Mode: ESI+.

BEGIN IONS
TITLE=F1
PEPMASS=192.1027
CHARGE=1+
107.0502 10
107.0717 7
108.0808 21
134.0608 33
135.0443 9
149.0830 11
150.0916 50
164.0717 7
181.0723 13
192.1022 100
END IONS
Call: Ion formula C11H14NO2+; adduct and structure open. Retention 2.6 min.
Peak formulas, by exact mass: m/z 192.1022 C11H14NO2+ precursor; m/z 164.0717 C9H10NO2+ (C2H4 lost); m/z 150.0916 C9H12NO+ (C2H2O lost); m/z 135.0443 C8H7O2+ (C3H7N lost); m/z 134.0608 C8H8NO+ (C3H6O lost); m/z 108.0808 C7H10N+ (C4H4O2 lost); m/z 107.0502 C7H7O+ (C4H7NO lost)

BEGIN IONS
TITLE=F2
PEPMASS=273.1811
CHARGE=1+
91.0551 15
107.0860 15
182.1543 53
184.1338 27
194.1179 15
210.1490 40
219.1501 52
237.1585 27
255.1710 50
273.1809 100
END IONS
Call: Ion formula probably C13H25N2O4+. Retention 2.9 min.
Peak formulas, by exact mass: m/z 273.1809 C13H25N2O4+ precursor; m/z 255.1710 C13H23N2O3+ (H2O lost); m/z 219.1501 C13H19N2O+ (3 H2O lost); m/z 210.1490 C12H20NO2+ (CH5NO2 lost); m/z 194.1179 C11H16NO2+ (C2H9NO2 lost); m/z 184.1338 C10H18NO2+ (C3H7NO2 lost); m/z 182.1543 C11H20NO+ (C2H5NO3 lost); m/z 107.0860 C8H11+ (C5H14N2O4 lost); m/z 91.0551 C7H7+ (C6H18N2O4 lost)

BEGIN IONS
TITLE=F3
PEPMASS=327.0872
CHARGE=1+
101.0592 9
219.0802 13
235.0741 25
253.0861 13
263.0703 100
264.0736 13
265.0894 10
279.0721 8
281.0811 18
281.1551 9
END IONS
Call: Ion formula C18H15O6+; adduct and structure open. Retention 3.0 min.
Peak formulas, by exact mass: m/z 281.0811 C17H13O4+ (CH2O2 lost); m/z 263.0703 C17H11O3+ (CH2O2 + H2O lost); m/z 253.0861 C16H13O3+ (C2H2O3 lost); m/z 219.0802 C16H11O+ (C2H4O5 lost)

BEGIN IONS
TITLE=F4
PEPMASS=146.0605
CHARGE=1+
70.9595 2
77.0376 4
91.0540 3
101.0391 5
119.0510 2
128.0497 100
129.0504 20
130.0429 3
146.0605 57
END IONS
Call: Ion formula C9H8NO+; adduct and structure open. Retention 3.0 min.
Peak formulas, by exact mass: m/z 146.0605 C9H8NO+ precursor; m/z 128.0497 C9H6N+ (H2O lost); m/z 101.0391 C8H5+ (CH3NO lost)

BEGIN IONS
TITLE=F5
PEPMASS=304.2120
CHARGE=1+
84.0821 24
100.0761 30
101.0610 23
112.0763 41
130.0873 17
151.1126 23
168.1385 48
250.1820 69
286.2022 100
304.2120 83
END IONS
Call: Likely formula C15H29NO5 ([M+H]+, ion C15H30NO5+). Retention 3.1 min.
Peak formulas, by exact mass: m/z 304.2120 C15H30NO5+ precursor; m/z 286.2022 C15H28NO4+ (H2O lost); m/z 250.1820 C15H24NO2+ (3 H2O lost); m/z 168.1385 C10H18NO+ (C5H12O4 lost); m/z 151.1126 C10H15O+ (C5H15NO4 lost); m/z 130.0873 C6H12NO2+ (C9H18O3 lost); m/z 112.0763 C6H10NO+ (C9H20O4 lost); m/z 101.0610 C5H9O2+; m/z 100.0761 C5H10NO+; m/z 84.0821 C5H10N+
Chance of each structure for C15H29NO5 [M+H]+: O=C(O)CCCCCCCC(O)CNCCCCC(=O)O (in silico): 11%; something else: 89%

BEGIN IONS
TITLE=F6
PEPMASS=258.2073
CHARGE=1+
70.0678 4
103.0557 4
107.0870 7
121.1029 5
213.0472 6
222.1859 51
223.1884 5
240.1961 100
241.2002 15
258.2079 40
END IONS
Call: Likely formula C14H27NO3 ([M+H]+, ion C14H28NO3+). Retention 3.1 min.
Peak formulas, by exact mass: m/z 258.2079 C14H28NO3+ precursor; m/z 240.1961 C14H26NO2+ (H2O lost); m/z 222.1859 C14H24NO+ (2 H2O lost)
Chance of each structure for C14H27NO3 [M+H]+: CC1NC(CCCCCCCC(=O)O)CCC1O: 12%; something else: 88%

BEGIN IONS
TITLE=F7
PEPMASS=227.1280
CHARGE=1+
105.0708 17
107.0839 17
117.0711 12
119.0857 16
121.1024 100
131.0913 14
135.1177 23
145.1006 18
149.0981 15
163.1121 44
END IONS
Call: Likely formula C12H18O4 ([M+H]+, ion C12H19O4+). Retention 3.1 min.
Peak formulas, by exact mass: m/z 163.1121 C11H15O+ (CH2O2 + H2O lost); m/z 135.1177 C10H15+ (C2H4O4 lost); m/z 121.1024 C9H13+ (C3H6O4 lost); m/z 119.0857 C9H11+ (C3H8O4 lost); m/z 117.0711 C9H9+ (C3H10O4 lost); m/z 105.0708 C8H9+ (C4H10O4 lost)
Chance of each structure for C12H18O4 [M+H]+: 12-hydroxyjasmonic acid, O=C(O)CC1CCC(=O)C1CC=CCCO: 16%; 5-[4-(5-oxooxolan-2-yl)butyl]oxolan-2-one, O=C1CCC(CCCCC2CCC(=O)O2)O1: 10%; 3-(2-oxo-1-oxaspiro[4.5]decan-4-yl)propanoic acid, O=C(O)CCC1CC(=O)OC12CCCCC2: 3%; something else: 71%

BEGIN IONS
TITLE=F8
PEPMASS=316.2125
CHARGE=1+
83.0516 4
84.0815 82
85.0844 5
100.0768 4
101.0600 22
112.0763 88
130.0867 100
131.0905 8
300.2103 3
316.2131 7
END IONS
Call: Likely formula C16H29NO5 ([M+H]+, ion C16H30NO5+). Retention 3.2 min.
Peak formulas, by exact mass: m/z 316.2131 C16H30NO5+ precursor; m/z 130.0867 C6H12NO2+ (C10H18O3 lost); m/z 112.0763 C6H10NO+; m/z 101.0600 C5H9O2+; m/z 100.0768 C5H10NO+; m/z 84.0815 C5H10N+

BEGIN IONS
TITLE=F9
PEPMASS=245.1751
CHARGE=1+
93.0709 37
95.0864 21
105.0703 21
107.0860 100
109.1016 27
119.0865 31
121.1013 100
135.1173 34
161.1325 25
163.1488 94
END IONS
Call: Likely formula C13H24O4 ([M+H]+, ion C13H25O4+). Retention 3.3 min.
Peak formulas, by exact mass: m/z 163.1488 C12H19+ (CH6O4 lost); m/z 161.1325 C12H17+ (CH8O4 lost); m/z 135.1173 C10H15+ (C3H10O4 lost); m/z 121.1013 C9H13+ (C4H12O4 lost); m/z 119.0865 C9H11+ (C4H14O4 lost); m/z 109.1016 C8H13+ (C5H12O4 lost); m/z 107.0860 C8H11+ (C5H14O4 lost); m/z 105.0703 C8H9+ (C5H16O4 lost); m/z 95.0864 C7H11+ (C6H14O4 lost); m/z 93.0709 C7H9+ (C6H16O4 lost)

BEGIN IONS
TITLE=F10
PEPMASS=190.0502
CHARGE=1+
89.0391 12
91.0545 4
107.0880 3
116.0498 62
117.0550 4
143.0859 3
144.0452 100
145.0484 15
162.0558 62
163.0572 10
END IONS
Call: [M+H]+, C10H7NO3, O=C(O)c1cc(=O)c2ccccc2[nH]1, Kynurenic acid [level 2]. Retention 3.4 min.
Peak formulas, by exact mass: m/z 162.0558 C9H8NO2+ (CO lost); m/z 144.0452 C9H6NO+ (CH2O2 lost); m/z 116.0498 C8H6N+ (C2H2O3 lost); m/z 89.0391 C7H5+ (C3H3NO3 lost)

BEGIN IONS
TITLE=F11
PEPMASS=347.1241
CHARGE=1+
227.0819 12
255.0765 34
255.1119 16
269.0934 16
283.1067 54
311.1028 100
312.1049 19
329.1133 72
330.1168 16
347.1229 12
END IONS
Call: Likely formula C17H18N2O6 ([M+H]+, ion C17H19N2O6+). Retention 3.5 min.
Peak formulas, by exact mass: m/z 347.1229 C17H19N2O6+ precursor; m/z 329.1133 C17H17N2O5+ (H2O lost); m/z 311.1028 C17H15N2O4+ (2 H2O lost); m/z 283.1067 C13H17NO6+•; m/z 269.0934 C15H13N2O3+ (C2H6O3 lost); m/z 255.0765 C14H11N2O3+ (C3H8O3 lost); m/z 227.0819 C13H11N2O2+ (C4H8O4 lost)
Chance of each structure for C17H18N2O6 [M+H]+: O=Cc1cc(CCC(=O)O)c(Cc2[nH]c(C=O)cc2CCC(=O)O)[nH]1: 20%; something else: 80%

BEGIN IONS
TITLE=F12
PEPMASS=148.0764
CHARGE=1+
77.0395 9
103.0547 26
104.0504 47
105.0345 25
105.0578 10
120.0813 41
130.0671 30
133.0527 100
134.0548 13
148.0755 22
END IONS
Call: [M+H]+, C9H9NO, C1(=O)Nc2ccccc2C1C, 3-methyl-2-oxindole [level 2] Ambiguous: Cc1c(O)[nH]c2ccccc12 fits too. Retention 3.5 min.
Peak formulas, by exact mass: m/z 148.0755 C9H10NO+ precursor; m/z 133.0527 C8H7NO+•; m/z 120.0813 C8H10N+ (CO lost); m/z 105.0578 C7H7N+•; m/z 105.0345 C7H5O+ (C2H5N lost); m/z 104.0504 C7H6N+ (C2H4O lost); m/z 103.0547 C8H7+ (CH3NO lost); m/z 77.0395 C6H5+ (C3H5NO lost)

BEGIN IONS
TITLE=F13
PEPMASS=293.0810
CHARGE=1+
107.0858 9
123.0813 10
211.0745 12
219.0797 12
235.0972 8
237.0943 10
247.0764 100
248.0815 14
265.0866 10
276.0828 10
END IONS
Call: Ion formula C18H13O4+; adduct and structure open. Retention 3.5 min.
Peak formulas, by exact mass: m/z 265.0866 C17H13O3+ (CO lost); m/z 247.0764 C17H11O2+ (CH2O2 lost)

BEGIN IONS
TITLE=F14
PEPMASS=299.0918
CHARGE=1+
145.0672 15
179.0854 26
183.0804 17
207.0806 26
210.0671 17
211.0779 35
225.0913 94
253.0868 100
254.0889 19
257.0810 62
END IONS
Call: Ion formula C17H15O5+; adduct and structure open. Retention 3.6 min.
Peak formulas, by exact mass: m/z 257.0810 C15H13O4+ (C2H2O lost); m/z 253.0868 C16H13O3+ (CH2O2 lost); m/z 225.0913 C15H13O2+ (C2H2O3 lost); m/z 207.0806 C15H11O+ (C2H4O4 lost); m/z 183.0804 C13H11O+ (C4H4O4 lost); m/z 179.0854 C14H11+ (C3H4O5 lost)

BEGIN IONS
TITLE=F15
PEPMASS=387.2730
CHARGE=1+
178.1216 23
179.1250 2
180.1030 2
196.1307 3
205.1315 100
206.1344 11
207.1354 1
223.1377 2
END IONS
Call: Ion formula C20H36N4NaO2+; adduct and structure open. Retention 3.7 min.
Peak formulas, by exact mass: m/z 205.1315 C10H18N2NaO+ (C10H18N2O lost); m/z 178.1216 C9H17NNaO+

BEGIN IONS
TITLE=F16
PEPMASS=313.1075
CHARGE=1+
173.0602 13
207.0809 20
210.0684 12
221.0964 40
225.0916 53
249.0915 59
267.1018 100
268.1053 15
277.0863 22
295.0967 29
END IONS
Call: Ion formula C18H17O5+; adduct and structure open. Retention 3.7 min.
Peak formulas, by exact mass: m/z 295.0967 C18H15O4+ (H2O lost); m/z 277.0863 C18H13O3+ (2 H2O lost); m/z 267.1018 C17H15O3+ (CH2O2 lost); m/z 249.0915 C17H13O2+ (CH2O2 + H2O lost); m/z 225.0916 C15H13O2+ (C3H4O3 lost); m/z 221.0964 C16H13O+ (C2H4O4 lost); m/z 210.0684 C14H10O2+•; m/z 207.0809 C15H11O+ (C3H6O4 lost); m/z 173.0602 C11H9O2+ (C7H8O3 lost)

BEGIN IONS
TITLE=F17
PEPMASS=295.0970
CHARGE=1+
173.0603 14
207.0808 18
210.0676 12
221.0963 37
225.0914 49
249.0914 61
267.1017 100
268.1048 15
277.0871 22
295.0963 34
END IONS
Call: Ion formula C18H15O4+; adduct and structure open. Retention 3.7 min.
Peak formulas, by exact mass: m/z 295.0963 C18H15O4+ precursor; m/z 277.0871 C18H13O3+ (H2O lost); m/z 267.1017 C17H15O3+ (CO lost); m/z 249.0914 C17H13O2+ (CH2O2 lost); m/z 225.0914 C15H13O2+ (C3H2O2 lost); m/z 221.0963 C16H13O+ (C2H2O3 lost); m/z 210.0676 C14H10O2+•; m/z 207.0808 C15H11O+ (C3H4O3 lost); m/z 173.0603 C11H9O2+ (C7H6O2 lost)

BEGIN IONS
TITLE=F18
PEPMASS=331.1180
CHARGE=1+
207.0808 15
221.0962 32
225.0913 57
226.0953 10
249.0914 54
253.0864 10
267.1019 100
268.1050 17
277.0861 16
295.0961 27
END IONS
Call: Likely formula C18H18O6 ([M+H]+, ion C18H19O6+). Retention 3.7 min.
Peak formulas, by exact mass: m/z 295.0961 C18H15O4+ (2 H2O lost); m/z 277.0861 C18H13O3+ (3 H2O lost); m/z 267.1019 C17H15O3+ (CH2O2 + H2O lost); m/z 253.0864 C16H13O3+ (C2H6O3 lost); m/z 249.0914 C17H13O2+ (CH6O4 lost); m/z 225.0913 C15H13O2+ (C3H6O4 lost); m/z 221.0962 C16H13O+ (C2H6O5 lost); m/z 207.0808 C15H11O+ (C3H8O5 lost)

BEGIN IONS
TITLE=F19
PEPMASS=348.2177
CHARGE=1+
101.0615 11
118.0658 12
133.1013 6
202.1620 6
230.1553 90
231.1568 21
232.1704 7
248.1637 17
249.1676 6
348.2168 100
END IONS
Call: Ion formula C20H30NO4+; adduct and structure open. Retention 3.8 min.
Peak formulas, by exact mass: m/z 348.2168 C20H30NO4+ precursor; m/z 232.1704 C15H22NO+ (C5H8O3 lost); m/z 230.1553 C15H20NO+ (C5H10O3 lost); m/z 133.1013 C10H13+; m/z 118.0658 C8H8N+

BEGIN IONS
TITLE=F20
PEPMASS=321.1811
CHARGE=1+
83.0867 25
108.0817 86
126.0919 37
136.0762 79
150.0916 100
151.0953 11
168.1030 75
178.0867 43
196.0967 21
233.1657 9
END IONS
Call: Likely formula C17H24N2O4 ([M+H]+, ion C17H25N2O4+). Retention 4.0 min.
Peak formulas, by exact mass: m/z 233.1657 C14H21N2O+ (C3H4O3 lost); m/z 196.0967 C10H14NO3+ (C7H11NO lost); m/z 178.0867 C10H12NO2+ (C7H13NO2 lost); m/z 168.1030 C9H14NO2+ (C8H11NO2 lost); m/z 150.0916 C9H12NO+ (C8H13NO3 lost); m/z 136.0762 C8H10NO+ (C9H15NO3 lost); m/z 126.0919 C7H12NO+ (C10H13NO3 lost); m/z 108.0817 C7H10N+; m/z 83.0867 C6H11+

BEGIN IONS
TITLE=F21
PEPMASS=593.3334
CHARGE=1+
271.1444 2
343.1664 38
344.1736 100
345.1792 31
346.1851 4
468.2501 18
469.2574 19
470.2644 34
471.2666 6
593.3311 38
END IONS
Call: Likely formula C33H44N4O6 ([M+H]+, ion C33H45N4O6+). Class: Tetrapyrroles and derivatives. Retention 4.2 min.
Peak formulas, by exact mass: m/z 593.3311 C33H45N4O6+ precursor; m/z 470.2644 C26H36N3O5+ (C7H9NO lost); m/z 469.2574 C26H35N3O5+•; m/z 468.2501 C26H34N3O5+ (C7H11NO lost); m/z 344.1736 C19H24N2O4+•; m/z 343.1664 C19H23N2O4+
Chance of each structure for C33H44N4O6 [M+H]+: Urobilinogen, CCC1=C(C)C(Cc2[nH]c(Cc3[nH]c(CC4NC(=O)C(C)=C4CC)c(C)c3CCC(=O)O)c(CCC(=O)O)c2C)NC1=O: 49%; CCC1=C(C)C(Cc2[nH]c(Cc3[nH]c(CC4NC(=O)C(CC)=C4C)c(C)c3CCC(=O)O)c(CCC(=O)O)c2C)NC1=O: 3%; CCC=C(C)C(Cc1[nH]c(C=C2N=C(CC3NC(=O)C(C)=C3CC)C(C)=C2CCC(=O)O)c(CCC(=O)O)c1C)NC=O: 3%; something else: 45%

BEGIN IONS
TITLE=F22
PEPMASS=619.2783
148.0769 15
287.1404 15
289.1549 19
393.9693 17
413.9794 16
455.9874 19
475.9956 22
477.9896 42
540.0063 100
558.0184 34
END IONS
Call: Unassigned. Retention 4.4 min.

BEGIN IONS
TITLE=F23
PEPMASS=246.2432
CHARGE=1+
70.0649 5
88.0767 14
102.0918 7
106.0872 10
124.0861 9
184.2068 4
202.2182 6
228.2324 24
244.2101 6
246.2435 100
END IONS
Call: Ion formula C14H32NO2+; adduct and structure open. Retention 4.6 min.
Peak formulas, by exact mass: m/z 246.2435 C14H32NO2+ precursor; m/z 228.2324 C14H30NO+ (H2O lost); m/z 202.2182 C12H28NO+ (C2H4O lost); m/z 184.2068 C12H26N+ (C2H6O2 lost); m/z 106.0872 C4H12NO2+ (C10H20 lost); m/z 102.0918 C5H12NO+ (C9H20O lost); m/z 88.0767 C4H10NO+ (C10H22O lost); m/z 70.0649 C4H8N+ (C10H24O2 lost)
Chance of each structure: 2-[decyl(2-hydroxyethyl)amino]ethanol, CCCCCCCCCCN(CCO)CCO as [M+H]+: 45%; Myristic acid, CCCCCCCCCCCCCC(=O)O as [M+NH4]+: 7%; something else: 48%

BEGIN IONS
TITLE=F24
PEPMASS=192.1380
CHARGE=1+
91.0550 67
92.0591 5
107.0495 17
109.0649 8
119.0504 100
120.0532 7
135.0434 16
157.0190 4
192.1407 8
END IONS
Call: Ion formula C12H18NO+; adduct and structure open. Retention 4.7 min.
Peak formulas, by exact mass: m/z 192.1407 C12H18NO+ precursor; m/z 119.0504 C8H7O+ (C4H11N lost); m/z 109.0649 C7H9O+ (C5H9N lost); m/z 107.0495 C7H7O+ (C5H11N lost); m/z 91.0550 C7H7+ (C5H11NO lost)

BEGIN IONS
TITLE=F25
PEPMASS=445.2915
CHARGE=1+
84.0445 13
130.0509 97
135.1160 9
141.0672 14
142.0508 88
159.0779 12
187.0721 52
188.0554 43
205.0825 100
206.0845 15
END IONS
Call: Likely formula C22H40N2O7 ([M+H]+, ion C22H41N2O7+). Retention 4.8 min.
Peak formulas, by exact mass: m/z 205.0825 C7H13N2O5+; m/z 188.0554 C7H10NO5+; m/z 187.0721 C7H11N2O4+; m/z 159.0779 C6H11N2O3+; m/z 142.0508 C6H8NO3+; m/z 141.0672 C6H9N2O2+; m/z 130.0509 C5H8NO3+; m/z 84.0445 C4H6NO+

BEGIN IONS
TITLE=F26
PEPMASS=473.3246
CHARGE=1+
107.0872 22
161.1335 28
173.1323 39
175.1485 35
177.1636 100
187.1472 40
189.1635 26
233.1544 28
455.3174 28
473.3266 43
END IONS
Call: Ion formula C29H45O5+; adduct and structure open. Retention 5.0 min.
Peak formulas, by exact mass: m/z 473.3266 C29H45O5+ precursor; m/z 455.3174 C29H43O4+ (H2O lost); m/z 233.1544 C15H21O2+; m/z 177.1636 C13H21+; m/z 175.1485 C13H19+; m/z 173.1323 C13H17+; m/z 161.1335 C12H17+

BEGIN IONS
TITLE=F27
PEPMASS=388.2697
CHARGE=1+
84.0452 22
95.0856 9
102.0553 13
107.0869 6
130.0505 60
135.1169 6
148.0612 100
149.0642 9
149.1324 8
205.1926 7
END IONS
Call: Likely formula C20H37NO6 ([M+H]+, ion C20H38NO6+). Class: Carboxylic acids and derivatives. Retention 5.0 min.
Peak formulas, by exact mass: m/z 149.1324 C11H17+; m/z 148.0612 C5H10NO4+; m/z 135.1169 C10H15+; m/z 130.0505 C5H8NO3+; m/z 107.0869 C8H11+; m/z 102.0553 C4H8NO2+; m/z 95.0856 C7H11+; m/z 84.0452 C4H6NO+

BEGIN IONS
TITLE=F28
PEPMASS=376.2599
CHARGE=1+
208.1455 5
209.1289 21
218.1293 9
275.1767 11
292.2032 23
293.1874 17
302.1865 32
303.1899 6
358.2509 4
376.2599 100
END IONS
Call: Ion formula C21H34N3O3+; adduct and structure open. Retention 5.5 min.
Peak formulas, by exact mass: m/z 376.2599 C21H34N3O3+ precursor; m/z 358.2509 C21H32N3O2+ (H2O lost); m/z 302.1865 C17H24N3O2+ (C4H10O lost); m/z 293.1874 C16H25N2O3+ (C5H9N lost); m/z 292.2032 C16H26N3O2+ (C5H8O lost); m/z 275.1767 C16H23N2O2+ (C5H11NO lost); m/z 218.1293 C12H16N3O+ (C9H18O2 lost); m/z 209.1289 C11H17N2O2+ (C10H17NO lost); m/z 208.1455 C11H18N3O+ (C10H16O2 lost)

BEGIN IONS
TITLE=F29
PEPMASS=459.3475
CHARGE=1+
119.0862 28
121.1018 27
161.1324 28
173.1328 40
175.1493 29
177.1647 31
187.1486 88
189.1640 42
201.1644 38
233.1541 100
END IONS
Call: Likely formula C29H46O4 ([M+H]+, ion C29H47O4+). Retention 6.0 min.
Peak formulas, by exact mass: m/z 233.1541 C15H21O2+; m/z 201.1644 C15H21+; m/z 189.1640 C14H21+; m/z 187.1486 C14H19+; m/z 177.1647 C13H21+; m/z 175.1493 C13H19+; m/z 173.1328 C13H17+; m/z 161.1324 C12H17+; m/z 121.1018 C9H13+; m/z 119.0862 C9H11+

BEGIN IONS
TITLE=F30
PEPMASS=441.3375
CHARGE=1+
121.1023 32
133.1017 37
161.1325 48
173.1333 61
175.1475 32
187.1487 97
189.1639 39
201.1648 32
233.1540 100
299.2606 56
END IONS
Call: Ion formula C29H45O3+; adduct and structure open. Retention 6.0 min.
Peak formulas, by exact mass: m/z 299.2606 C18H35O3+ (C11H10 lost); m/z 233.1540 C15H21O2+; m/z 201.1648 C15H21+; m/z 189.1639 C14H21+; m/z 187.1487 C14H19+; m/z 173.1333 C13H17+; m/z 161.1325 C12H17+; m/z 133.1017 C10H13+; m/z 121.1023 C9H13+

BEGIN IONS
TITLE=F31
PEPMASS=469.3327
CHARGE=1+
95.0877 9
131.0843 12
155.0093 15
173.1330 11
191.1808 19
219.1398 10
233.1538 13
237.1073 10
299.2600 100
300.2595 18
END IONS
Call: Ion formula C30H45O4+; adduct and structure open. Retention 6.3 min.
Peak formulas, by exact mass: m/z 299.2600 C18H35O3+ (C12H10O lost); m/z 233.1538 C15H21O2+; m/z 219.1398 C14H19O2+; m/z 191.1808 C14H23+; m/z 173.1330 C13H17+
Chance of each structure: Quillaic acid, CC1(C)CCC2(C(=O)O)C(O)CC3(C)C(=CCC4C5(C)CCC(O)C(C)(C=O)C5CCC43C)C2C1 as [M+H-H2O]+: 6%; Glabrolide, CC12CC(OC1=O)C1(C)CCC3(C)C(=CC(=O)C4C5(C)CCC(O)C(C)(C)C5CCC43C)C1C2 as [M+H]+: 4%; something else: 90%

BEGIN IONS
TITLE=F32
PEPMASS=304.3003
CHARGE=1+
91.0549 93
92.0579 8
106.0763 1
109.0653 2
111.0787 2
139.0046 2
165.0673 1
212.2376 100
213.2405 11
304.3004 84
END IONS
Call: [M]+ of C21H38N: Benzododecinium, CCCCCCCCCCCC[N+](C)(C)Cc1ccccc1, or an isomer much like it. Retention 6.3 min.
Peak formulas, by exact mass: m/z 304.3004 C21H38N+ precursor; m/z 212.2376 C14H30N+ (C7H8 lost); m/z 91.0549 C7H7+
Chance of each structure for C21H38N [M]+: Benzododecinium, CCCCCCCCCCCC[N+](C)(C)Cc1ccccc1: 96%; something else: 4%

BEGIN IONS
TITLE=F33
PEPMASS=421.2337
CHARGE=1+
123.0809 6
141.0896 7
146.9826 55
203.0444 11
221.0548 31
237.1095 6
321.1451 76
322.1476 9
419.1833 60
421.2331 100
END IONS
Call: Likely formula C18H39O7P ([M+Na]+, ion C18H39NaO7P+). Class: Organic phosphoric acids and derivatives. Retention 6.7 min.
Peak formulas, by exact mass: m/z 421.2331 C18H39NaO7P+ precursor; m/z 321.1451 C12H27NaO6P+ (C6H12O lost); m/z 221.0548 C6H15NaO5P+; m/z 203.0444 C6H13NaO4P+; m/z 146.9826 C2H5NaO4P+; m/z 141.0896 C6H14NaO2+; m/z 123.0809 C8H11O+
Chance of each structure for C18H39O7P [M+Na]+: Tri(butoxyethyl)phosphate, CCCCOCCOP(=O)(OCCOCCCC)OCCOCCCC: 16%; something else: 84%

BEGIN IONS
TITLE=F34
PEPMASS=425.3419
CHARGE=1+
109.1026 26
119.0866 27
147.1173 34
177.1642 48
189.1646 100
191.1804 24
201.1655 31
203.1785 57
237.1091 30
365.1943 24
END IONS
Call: Ion formula C29H45O2+; adduct and structure open. Class: Prenol lipids. Retention 7.3 min.
Peak formulas, by exact mass: m/z 201.1655 C15H21+; m/z 191.1804 C14H23+; m/z 189.1646 C14H21+; m/z 177.1642 C13H21+; m/z 147.1173 C11H15+; m/z 119.0866 C9H11+; m/z 109.1026 C8H13+

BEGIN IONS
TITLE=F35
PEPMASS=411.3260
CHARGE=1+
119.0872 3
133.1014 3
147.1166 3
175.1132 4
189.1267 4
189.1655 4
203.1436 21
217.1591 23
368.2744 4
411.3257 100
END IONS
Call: Ion formula C28H43O2+; adduct and structure open. Retention 7.4 min.
Peak formulas, by exact mass: m/z 411.3257 C28H43O2+ precursor; m/z 368.2744 C25H36O2+•; m/z 217.1591 C15H21O+ (C13H22O lost); m/z 203.1436 C14H19O+; m/z 189.1655 C14H21+; m/z 175.1132 C12H15O+; m/z 147.1166 C11H15+; m/z 133.1014 C10H13+

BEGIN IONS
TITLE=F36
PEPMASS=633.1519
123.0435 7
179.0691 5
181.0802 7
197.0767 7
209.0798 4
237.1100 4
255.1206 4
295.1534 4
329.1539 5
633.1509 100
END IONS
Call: No annotation. Retention 8.9 min.

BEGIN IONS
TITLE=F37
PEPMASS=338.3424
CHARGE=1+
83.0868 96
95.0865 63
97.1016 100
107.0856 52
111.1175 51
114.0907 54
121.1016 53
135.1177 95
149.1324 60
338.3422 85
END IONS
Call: Ion formula C22H44NO+; adduct and structure open. Retention 9.1 min.
Peak formulas, by exact mass: m/z 338.3422 C22H44NO+ precursor; m/z 149.1324 C11H17+ (C11H27NO lost); m/z 135.1177 C10H15+; m/z 121.1016 C9H13+; m/z 111.1175 C8H15+; m/z 107.0856 C8H11+; m/z 97.1016 C7H13+; m/z 95.0865 C7H11+; m/z 83.0868 C6H11+

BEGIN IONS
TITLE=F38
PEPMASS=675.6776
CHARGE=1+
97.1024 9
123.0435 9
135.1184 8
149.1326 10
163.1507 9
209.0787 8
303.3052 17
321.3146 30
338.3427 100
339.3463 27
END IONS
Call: Ion formula C44H87N2O2+; adduct and structure open. Retention 9.1 min.
Peak formulas, by exact mass: m/z 338.3427 C22H44NO+; m/z 303.3052 C22H39+; m/z 149.1326 C11H17+; m/z 135.1184 C10H15+; m/z 97.1024 C7H13+

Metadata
Species: Rhinoceros unicornis
Mass spectrometer: maXis
Study design: Fecal extracts from rhinoceros were analysed by LC-MS/MS before and after fecal microbiota transplant (FMT).
Method: maXis C18 UHPLC positive
Extract: methanol
Material: feces
Study: SD Zoo - Rhino FMT - Maxis
MassIVE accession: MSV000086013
